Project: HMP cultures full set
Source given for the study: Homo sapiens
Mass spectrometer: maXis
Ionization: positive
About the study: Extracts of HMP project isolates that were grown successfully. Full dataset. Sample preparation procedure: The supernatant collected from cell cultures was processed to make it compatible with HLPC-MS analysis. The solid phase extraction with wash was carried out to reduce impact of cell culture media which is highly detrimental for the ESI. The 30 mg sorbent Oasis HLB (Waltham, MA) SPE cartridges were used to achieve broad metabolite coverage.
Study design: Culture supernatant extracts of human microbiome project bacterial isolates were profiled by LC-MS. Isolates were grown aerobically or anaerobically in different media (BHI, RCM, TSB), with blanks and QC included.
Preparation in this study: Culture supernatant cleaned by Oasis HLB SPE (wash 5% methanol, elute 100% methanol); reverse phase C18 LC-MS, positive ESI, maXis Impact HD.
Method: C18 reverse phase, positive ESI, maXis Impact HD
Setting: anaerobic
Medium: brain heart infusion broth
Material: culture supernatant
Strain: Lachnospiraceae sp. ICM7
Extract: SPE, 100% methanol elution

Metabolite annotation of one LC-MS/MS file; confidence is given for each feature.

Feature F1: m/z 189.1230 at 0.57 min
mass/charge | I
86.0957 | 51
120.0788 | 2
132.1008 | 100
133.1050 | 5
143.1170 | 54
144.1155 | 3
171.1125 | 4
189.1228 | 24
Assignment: Likely formula C8H16N2O3 ([M+H]+, ion C8H17N2O3+).
Peak assignments: 189.1228 = precursor; 171.1125 = C8H15N2O2+ (loss of H2O); 143.1170 = C7H15N2O+ (loss of CH2O2); 132.1008 = C6H14NO2+ (loss of C2H3NO); 86.0957 = C5H12N+
Ranked candidates for C8H16N2O3 [M+H]+: 15% Gly-Ile, CCC(C)C(NC(=O)CN)C(=O)O; 12% Gly-Leu, CC(C)CC(NC(=O)CN)C(=O)O; 73% not listed

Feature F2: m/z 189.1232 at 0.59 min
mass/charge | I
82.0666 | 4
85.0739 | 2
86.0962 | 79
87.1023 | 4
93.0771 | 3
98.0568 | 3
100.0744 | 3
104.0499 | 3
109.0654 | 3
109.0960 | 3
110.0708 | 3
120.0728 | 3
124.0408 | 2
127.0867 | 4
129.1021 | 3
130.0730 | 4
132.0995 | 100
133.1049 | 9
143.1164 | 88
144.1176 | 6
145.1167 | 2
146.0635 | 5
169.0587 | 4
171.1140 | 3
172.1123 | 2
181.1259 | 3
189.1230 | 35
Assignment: C8H16N2O3, seen as [M+H]+. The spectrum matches Gly-Leu, CC(C)CC(NC(=O)CN)C(=O)O (MSI level 2). Isomers are not excluded.
Peak assignments: 189.1230 = precursor; 143.1164 = C7H15N2O+ (loss of CH2O2); 86.0962 = C5H12N+

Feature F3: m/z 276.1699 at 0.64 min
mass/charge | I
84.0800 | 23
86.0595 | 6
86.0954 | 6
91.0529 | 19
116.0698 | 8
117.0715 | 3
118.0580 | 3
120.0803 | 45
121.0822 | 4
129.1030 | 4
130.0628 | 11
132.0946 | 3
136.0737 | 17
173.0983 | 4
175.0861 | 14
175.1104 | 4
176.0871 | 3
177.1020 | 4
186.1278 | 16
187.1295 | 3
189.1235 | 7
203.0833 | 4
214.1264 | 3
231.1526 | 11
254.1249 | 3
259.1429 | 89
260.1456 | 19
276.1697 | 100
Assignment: Ion formula C15H22N3O2+; adduct and structure open.
Peak assignments: 276.1697 = precursor; 259.1429 = C15H19N2O2+ (loss of NH3); 186.1278 = C13H16N+ (loss of C2H6N2O2); 177.1020 = C10H13N2O+ (loss of C5H9NO); 175.1104 = C12H15O+; 175.0861 = C10H11N2O+; 116.0698 = C5H10NO2+; 91.0529 = C7H7+; 86.0954 = C5H12N+; 86.0595 = C4H8NO+; 84.0800 = C5H10N+
Ranked candidates for C15H21N3O2 [M+H]+: 41% 3-(4-aminobutyl)-6-benzylpiperazine-2,5-dione, NCCCCC1NC(=O)C(Cc2ccccc2)NC1=O; 59% not listed

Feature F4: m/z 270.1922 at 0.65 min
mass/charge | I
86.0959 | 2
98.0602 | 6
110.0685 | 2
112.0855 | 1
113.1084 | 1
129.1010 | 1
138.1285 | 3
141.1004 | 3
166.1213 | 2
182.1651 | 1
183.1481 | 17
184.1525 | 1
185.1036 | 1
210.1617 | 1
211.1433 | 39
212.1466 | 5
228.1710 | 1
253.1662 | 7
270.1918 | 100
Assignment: Likely formula C12H23N5O2 ([M+H]+, ion C12H24N5O2+).
Peak assignments: 270.1918 = precursor; 253.1662 = C12H21N4O2+ (loss of NH3); 211.1433 = C11H19N2O2+ (loss of CH5N3); 183.1481 = C10H19N2O+ (loss of C2H5N3O); 166.1213 = C10H16NO+; 98.0602 = C5H8NO+; 86.0959 = C5H12N+
Ranked candidates for C12H23N5O2 [M+H]+: 44% cyclo(L-Leu-Arg), CC(C)CC1NC(=O)C(CCCNC(=N)N)NC1=O; 7% CCC(C)C1NC(=O)C(CCCNC(=N)N)NC1=O (in silico); 49% not listed

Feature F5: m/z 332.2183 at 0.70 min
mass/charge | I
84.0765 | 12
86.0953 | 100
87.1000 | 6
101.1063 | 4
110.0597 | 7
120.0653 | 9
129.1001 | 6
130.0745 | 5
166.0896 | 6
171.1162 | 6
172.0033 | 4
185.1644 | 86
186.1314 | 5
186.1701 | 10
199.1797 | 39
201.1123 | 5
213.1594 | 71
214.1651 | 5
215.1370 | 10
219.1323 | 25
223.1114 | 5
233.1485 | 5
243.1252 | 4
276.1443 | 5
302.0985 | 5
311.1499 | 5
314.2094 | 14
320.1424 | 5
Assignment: Likely formula C15H29N3O5 ([M+H]+, ion C15H30N3O5+).
Peak assignments: 233.1485 = C10H21N2O4+ (loss of C5H9NO); 219.1323 = C9H19N2O4+; 215.1370 = C10H19N2O3+; 213.1594 = C11H21N2O2+; 201.1123 = C10H17O4+; 199.1797 = C11H23N2O+; 185.1644 = C10H21N2O+; 171.1162 = C13H15+; 110.0597 = C6H8NO+; 101.1063 = C5H13N2+; 86.0953 = C5H12N+
Ranked candidates for C15H29N3O5 [M+H]+: 26% Ile-Val-Thr, CCC(C)C(N)C(=O)NC(C(=O)NC(C(=O)O)C(C)O)C(C)C; 21% Leu-Val-Thr, CC(C)CC(N)C(=O)NC(C(=O)NC(C(=O)O)C(C)O)C(C)C; 53% not listed

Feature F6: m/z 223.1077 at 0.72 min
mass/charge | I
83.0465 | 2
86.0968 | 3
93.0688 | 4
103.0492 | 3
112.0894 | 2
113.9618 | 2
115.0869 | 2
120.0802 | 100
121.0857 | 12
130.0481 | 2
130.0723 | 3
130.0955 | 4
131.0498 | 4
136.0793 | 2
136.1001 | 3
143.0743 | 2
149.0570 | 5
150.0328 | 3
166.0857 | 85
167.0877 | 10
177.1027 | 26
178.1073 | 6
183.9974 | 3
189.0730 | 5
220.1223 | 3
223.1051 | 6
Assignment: Level 2: Glycyl-L-phenylalanine | C11H14N2O3 | [M+H]+ | OC(=O)C(Cc1ccccc1)NC(=O)CN.
Peak assignments: 223.1051 = precursor; 177.1027 = C10H13N2O+ (loss of CH2O2); 166.0857 = C9H12NO2+ (*NC(Cc1ccccc1)C(=O)O); 103.0492 = C3H7N2O2+; 93.0688 = C7H9+ (*Cc1ccccc1)

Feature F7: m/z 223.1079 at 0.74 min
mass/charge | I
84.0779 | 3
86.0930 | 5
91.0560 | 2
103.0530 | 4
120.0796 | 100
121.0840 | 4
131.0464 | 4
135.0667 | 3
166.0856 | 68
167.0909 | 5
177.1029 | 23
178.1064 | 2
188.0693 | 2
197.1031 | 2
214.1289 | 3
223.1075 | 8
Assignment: [M+H]+, C11H14N2O3, c1ccccc1CC(NC(=O)CN)C(=O)O, Glycyl-L-phenylalanine [level 2].
Peak assignments: 223.1075 = precursor; 166.0856 = C9H12NO2+ (*NC(Cc1ccccc1)C(=O)O); 103.0530 = C8H7+

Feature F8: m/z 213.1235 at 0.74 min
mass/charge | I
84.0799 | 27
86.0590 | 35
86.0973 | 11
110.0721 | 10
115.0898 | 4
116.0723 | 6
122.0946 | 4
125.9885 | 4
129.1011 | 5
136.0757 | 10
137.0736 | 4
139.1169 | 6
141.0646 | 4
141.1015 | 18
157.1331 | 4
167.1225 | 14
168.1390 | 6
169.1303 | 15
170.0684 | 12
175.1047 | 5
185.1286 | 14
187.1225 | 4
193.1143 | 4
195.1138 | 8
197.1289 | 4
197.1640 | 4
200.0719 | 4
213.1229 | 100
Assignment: Ion formula C10H17N2O3+; adduct and structure open.
Peak assignments: 213.1229 = precursor; 185.1286 = C9H17N2O2+ (loss of CO); 170.0684 = C7H10N2O3+•; 157.1331 = C8H17N2O+ (loss of C2O2); 141.1015 = C7H13N2O+ (loss of C3H4O2); 141.0646 = C6H9N2O2+ (loss of C4H8O); 136.0757 = C8H10NO+ (loss of C2H7NO2); 129.1011 = C6H13N2O+ (loss of C4H4O2); 86.0590 = C4H8NO+; 84.0799 = C5H10N+

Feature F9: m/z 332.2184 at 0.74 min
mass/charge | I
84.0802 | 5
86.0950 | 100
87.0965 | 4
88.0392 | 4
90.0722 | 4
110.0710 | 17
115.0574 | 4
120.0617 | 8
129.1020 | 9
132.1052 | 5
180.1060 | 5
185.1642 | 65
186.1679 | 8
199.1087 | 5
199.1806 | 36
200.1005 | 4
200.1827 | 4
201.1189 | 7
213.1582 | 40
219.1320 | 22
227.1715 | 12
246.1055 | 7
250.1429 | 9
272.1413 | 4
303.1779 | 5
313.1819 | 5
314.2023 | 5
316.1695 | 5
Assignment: Likely formula C15H29N3O5 ([M+H]+, ion C15H30N3O5+).
Peak assignments: 250.1429 = C14H20NO3+ (loss of CH10N2O2); 246.1055 = C9H16N3O5+ (loss of C6H14); 219.1320 = C9H19N2O4+; 213.1582 = C11H21N2O2+; 200.1005 = C8H14N3O3+; 199.1806 = C11H23N2O+; 185.1642 = C10H21N2O+; 129.1020 = C6H13N2O+; 110.0710 = C5H8N3+; 86.0950 = C5H12N+; 84.0802 = C5H10N+
Ranked candidates for C15H29N3O5 [M+H]+: 26% Ile-Val-Thr, CCC(C)C(N)C(=O)NC(C(=O)NC(C(=O)O)C(C)O)C(C)C; 21% Leu-Val-Thr, CC(C)CC(N)C(=O)NC(C(=O)NC(C(=O)O)C(C)O)C(C)C; 53% not listed

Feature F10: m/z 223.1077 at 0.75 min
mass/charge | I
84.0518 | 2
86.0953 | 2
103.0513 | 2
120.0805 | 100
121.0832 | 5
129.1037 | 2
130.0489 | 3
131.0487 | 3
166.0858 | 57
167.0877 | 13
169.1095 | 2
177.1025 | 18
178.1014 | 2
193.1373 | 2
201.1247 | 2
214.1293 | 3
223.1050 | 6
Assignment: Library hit: Glycyl-L-phenylalanine; C11H14N2O3; [M+H]+; NCC(=O)NC(Cc1ccccc1)C(=O)O.
Peak assignments: 223.1050 = precursor; 177.1025 = C10H13N2O+ (loss of CH2O2); 166.0858 = C9H12NO2+ (*NC(Cc1ccccc1)C(=O)O); 131.0487 = C9H7O+ (loss of C2H8N2O2)

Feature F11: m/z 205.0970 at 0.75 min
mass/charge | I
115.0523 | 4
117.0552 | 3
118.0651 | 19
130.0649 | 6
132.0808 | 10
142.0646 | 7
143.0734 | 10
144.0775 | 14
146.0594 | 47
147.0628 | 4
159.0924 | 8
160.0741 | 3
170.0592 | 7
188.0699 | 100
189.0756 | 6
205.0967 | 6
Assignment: Putatively Tryptophan (C11H12N2O2, [M+H]+): c1ccc2c(CC(N)C(=O)O)c[nH]c2c1 Ambiguous: O=C(O)CNCc1c[nH]c2ccccc12 fits too.
Peak assignments: 205.0967 = precursor; 188.0699 = C11H10NO2+ (loss of NH3); 170.0592 = C11H8NO+ (loss of H2O + NH3); 160.0741 = C10H10NO+ (loss of CH3NO); 146.0594 = C9H8NO+ (loss of C2H5NO); 143.0734 = C10H9N+•; 142.0646 = C10H8N+ (loss of CH5NO2); 132.0808 = C9H10N+ (loss of C2H3NO2); 130.0649 = C9H8N+ (loss of C2H5NO2); 118.0651 = C8H8N+ (loss of C3H5NO2)

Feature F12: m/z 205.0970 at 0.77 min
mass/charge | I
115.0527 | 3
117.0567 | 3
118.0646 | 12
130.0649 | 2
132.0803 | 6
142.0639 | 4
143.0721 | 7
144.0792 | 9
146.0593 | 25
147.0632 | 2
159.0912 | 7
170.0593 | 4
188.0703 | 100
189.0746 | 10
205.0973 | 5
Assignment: Neutral formula C11H12N2O2 ([M+H]+); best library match Tryptophan, SMILES c1ccc2[nH]cc(CC(N)C(=O)O)c2c1. Ambiguous: O=C(O)CNCc1c[nH]c2ccccc12 fits too.
Peak assignments: 205.0973 = precursor; 188.0703 = C11H10NO2+ (loss of NH3); 170.0593 = C11H8NO+ (loss of H2O + NH3); 159.0912 = C10H11N2+ (loss of CH2O2); 146.0593 = C9H8NO+ (loss of C2H5NO); 144.0792 = C10H10N+ (loss of CH3NO2); 142.0639 = C10H8N+ (loss of CH5NO2); 132.0803 = C9H10N+ (loss of C2H3NO2); 130.0649 = C9H8N+ (loss of C2H5NO2); 118.0646 = C8H8N+ (loss of C3H5NO2); 115.0527 = C9H7+ (loss of C2H6N2O2)

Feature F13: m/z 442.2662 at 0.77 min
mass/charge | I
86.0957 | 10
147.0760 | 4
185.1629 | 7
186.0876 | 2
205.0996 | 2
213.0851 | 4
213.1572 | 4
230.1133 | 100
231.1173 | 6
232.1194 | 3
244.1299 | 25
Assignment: Likely formula C20H35N5O6 ([M+H]+, ion C20H36N5O6+).
Peak assignments: 230.1133 = C9H16N3O4+; 213.0851 = C9H13N2O4+; 185.1629 = C10H21N2O+; 86.0957 = C5H12N+
Ranked candidates for C20H35N5O6 [M+H]+: 8% CCC(C)C(N)C(=O)NC(C(=O)N1CCCC1C(=O)NC(CC(N)=O)C(=O)O)C(C)C (in silico); 4% CC(C)CC(N)C(=O)NC(C(=O)N1CCCC1C(=O)NC(CC(N)=O)C(=O)O)C(C)C (in silico); 88% not listed

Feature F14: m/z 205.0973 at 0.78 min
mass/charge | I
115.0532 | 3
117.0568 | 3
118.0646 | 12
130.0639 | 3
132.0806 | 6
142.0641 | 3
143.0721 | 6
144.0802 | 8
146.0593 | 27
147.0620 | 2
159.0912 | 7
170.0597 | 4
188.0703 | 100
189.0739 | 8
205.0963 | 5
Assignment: C11H12N2O2, seen as [M+H]+. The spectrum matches Tryptophan, NC(Cc1c[nH]c2ccccc12)C(=O)O (MSI level 2). Ambiguous: O=C(O)CNCc1c[nH]c2ccccc12 fits too.
Peak assignments: 205.0963 = precursor; 188.0703 = C11H10NO2+ (loss of NH3); 170.0597 = C11H8NO+ (loss of H2O + NH3); 159.0912 = C10H11N2+ (loss of CH2O2); 146.0593 = C9H8NO+ (loss of C2H5NO); 144.0802 = C10H10N+ (loss of CH3NO2); 142.0641 = C10H8N+ (loss of CH5NO2); 132.0806 = C9H10N+ (loss of C2H3NO2); 130.0639 = C9H8N+ (loss of C2H5NO2); 118.0646 = C8H8N+ (loss of C3H5NO2); 115.0532 = C9H7+ (loss of C2H6N2O2)

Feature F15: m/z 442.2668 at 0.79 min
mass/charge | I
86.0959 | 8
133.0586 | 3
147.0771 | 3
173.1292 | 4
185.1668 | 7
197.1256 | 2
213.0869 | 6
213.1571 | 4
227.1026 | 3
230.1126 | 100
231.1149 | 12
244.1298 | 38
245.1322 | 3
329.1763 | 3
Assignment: Likely formula C20H35N5O6 ([M+H]+, ion C20H36N5O6+).
Peak assignments: 230.1126 = C9H16N3O4+; 213.0869 = C9H13N2O4+; 86.0959 = C5H12N+
Ranked candidates for C20H35N5O6 [M+H]+: 8% CCC(C)C(N)C(=O)NC(C(=O)N1CCCC1C(=O)NC(CC(N)=O)C(=O)O)C(C)C (in silico); 4% CC(C)CC(N)C(=O)NC(C(=O)N1CCCC1C(=O)NC(CC(N)=O)C(=O)O)C(C)C (in silico); 88% not listed

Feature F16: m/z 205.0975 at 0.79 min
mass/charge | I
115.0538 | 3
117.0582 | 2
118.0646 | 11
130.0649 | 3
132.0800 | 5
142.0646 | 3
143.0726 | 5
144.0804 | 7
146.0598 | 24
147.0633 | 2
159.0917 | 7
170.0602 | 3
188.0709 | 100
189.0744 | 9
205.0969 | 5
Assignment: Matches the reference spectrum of Tryptophan. Formula C11H12N2O2, ion [M+H]+, structure NC(Cc1c[nH]c2ccccc12)C(=O)O. Alternative with the same formula: O=C(O)CNCc1c[nH]c2ccccc12.
Peak assignments: 205.0969 = precursor; 188.0709 = C11H10NO2+ (loss of NH3); 170.0602 = C11H8NO+ (loss of H2O + NH3); 159.0917 = C10H11N2+ (loss of CH2O2); 146.0598 = C9H8NO+ (loss of C2H5NO); 144.0804 = C10H10N+ (loss of CH3NO2); 142.0646 = C10H8N+ (loss of CH5NO2); 132.0800 = C9H10N+ (loss of C2H3NO2); 130.0649 = C9H8N+ (loss of C2H5NO2); 118.0646 = C8H8N+ (loss of C3H5NO2); 115.0538 = C9H7+ (loss of C2H6N2O2)

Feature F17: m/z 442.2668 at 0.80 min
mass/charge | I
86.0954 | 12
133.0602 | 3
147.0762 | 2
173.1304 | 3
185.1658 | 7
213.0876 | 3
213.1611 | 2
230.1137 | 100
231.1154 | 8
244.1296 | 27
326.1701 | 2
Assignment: Likely formula C20H35N5O6 ([M+H]+, ion C20H36N5O6+).
Peak assignments: 86.0954 = C5H12N+
Ranked candidates for C20H35N5O6 [M+H]+: 8% CCC(C)C(N)C(=O)NC(C(=O)N1CCCC1C(=O)NC(CC(N)=O)C(=O)O)C(C)C (in silico); 4% CC(C)CC(N)C(=O)NC(C(=O)N1CCCC1C(=O)NC(CC(N)=O)C(=O)O)C(C)C (in silico); 88% not listed

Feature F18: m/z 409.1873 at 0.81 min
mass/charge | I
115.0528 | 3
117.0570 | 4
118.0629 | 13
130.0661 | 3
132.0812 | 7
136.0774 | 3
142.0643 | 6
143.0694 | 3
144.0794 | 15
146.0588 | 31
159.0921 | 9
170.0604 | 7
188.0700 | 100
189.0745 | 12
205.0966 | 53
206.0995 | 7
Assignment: Ion formula C22H25N4O4+; adduct and structure open. Likely class: Indoles and derivatives.
Peak assignments: 205.0966 = C11H13N2O2+; 188.0700 = C11H10NO2+; 170.0604 = C11H8NO+; 159.0921 = C10H11N2+; 146.0588 = C9H8NO+; 144.0794 = C10H10N+; 142.0643 = C10H8N+; 132.0812 = C9H10N+

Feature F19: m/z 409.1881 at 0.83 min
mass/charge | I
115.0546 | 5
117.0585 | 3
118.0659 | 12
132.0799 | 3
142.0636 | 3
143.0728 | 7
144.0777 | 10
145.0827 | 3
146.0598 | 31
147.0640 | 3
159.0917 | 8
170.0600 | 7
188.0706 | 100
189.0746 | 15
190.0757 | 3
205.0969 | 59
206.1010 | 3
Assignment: Ion formula C22H25N4O4+; adduct and structure open.
Peak assignments: 205.0969 = C11H13N2O2+; 188.0706 = C11H10NO2+; 170.0600 = C11H8NO+; 159.0917 = C10H11N2+; 146.0598 = C9H8NO+; 115.0546 = C9H7+

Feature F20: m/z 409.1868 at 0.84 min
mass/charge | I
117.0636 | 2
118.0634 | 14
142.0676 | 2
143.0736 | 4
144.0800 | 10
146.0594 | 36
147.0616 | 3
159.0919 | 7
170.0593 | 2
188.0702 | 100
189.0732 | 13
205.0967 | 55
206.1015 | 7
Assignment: Ion formula C22H25N4O4+; adduct and structure open.
Peak assignments: 205.0967 = C11H13N2O2+; 188.0702 = C11H10NO2+; 159.0919 = C10H11N2+; 146.0594 = C9H8NO+; 144.0800 = C10H10N+; 118.0634 = C8H8N+
